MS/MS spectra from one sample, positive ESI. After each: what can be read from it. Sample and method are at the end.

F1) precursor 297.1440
- TALL, >30%: 297.143 [C14H21N2O5+ precursor] 265.119 [C13H17N2O4+] 220.097 [C12H14NO3+]
- MEDIUM, 10-30%: 247.109 [C13H15N2O3+] 234.113 [C13H16NO3+] 230.081 [C13H12NO3+] 219.115 192.102 [C11H14NO2+] 87.055 [C3H7N2O+]
- SHORT, <10%: 251.138 [C13H19N2O3+] 248.092 [C13H14NO4+] 221.105 202.086 [C12H12NO2+] 176.070 [C10H10NO2+]
ID: Tentative composition C14H21N2O5+. This ion alone may not settle the call. tR 0.9 min.

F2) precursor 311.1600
- TALL, >30%: 279.134 [C14H19N2O4+] 234.113 [C13H16NO3+] 233.129 [C13H17N2O2+]
- MEDIUM, 10-30%: 311.160 [C15H23N2O5+ precursor] 265.155 [C14H21N2O3+] 262.107 [C14H16NO4+] 83.049 [C5H7O+]
- SHORT, <10%: 306.257 141.090 87.056 [C3H7N2O+]
ID: Tentative composition C15H23N2O5+. tR 1.4 min.

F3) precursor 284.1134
- TALL, >30%: 266.102 [C13H16NO5+] 178.050 [C9H8NO3+] 176.071 [C10H10NO2+] 139.063 [C7H9NO2+•]
- MEDIUM, 10-30%: 248.092 [C13H14NO4+] 239.148 150.055 [C8H8NO2+] 133.086 [C6H13O3+]
- SHORT, <10%: 266.132 222.077 218.081 [C12H12NO3+] 194.081 [C10H12NO3+] 152.071 [C8H10NO2+] 89.059 [C4H9O2+]
ID: Tentative composition C13H18NO6+. tR 0.9 min.

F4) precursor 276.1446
- TALL, >30%: 253.065 230.139 [C11H20NO4+] 144.102 [C7H14NO2+] 88.039 [C3H6NO2+]
- MEDIUM, 10-30%: 276.148 98.096 [C6H12N+]
- SHORT, <10%: 229.046 222.839
ID: Likely formula C12H21NO6 ([M+H]+, ion C12H22NO6+). tR 1.5 min.

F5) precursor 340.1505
- TALL, >30%: 130.050 [C5H8NO3+]
- MEDIUM, 10-30%: 138.055 [C7H8NO2+] 84.044 [C4H6NO+]
- SHORT, <10%: 166.050 [C8H8NO3+]
ID: The ion is C15H22N3O6+. Class: Carboxylic acids and derivatives. tR 1.1 min.

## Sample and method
Source: Zea mays
Acquired on: Q-Exactive
Preparation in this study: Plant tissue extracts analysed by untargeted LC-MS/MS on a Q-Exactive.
Time: time point T4
Treatment: uninoculated control
Material: root
Title: Corn Time Laps II
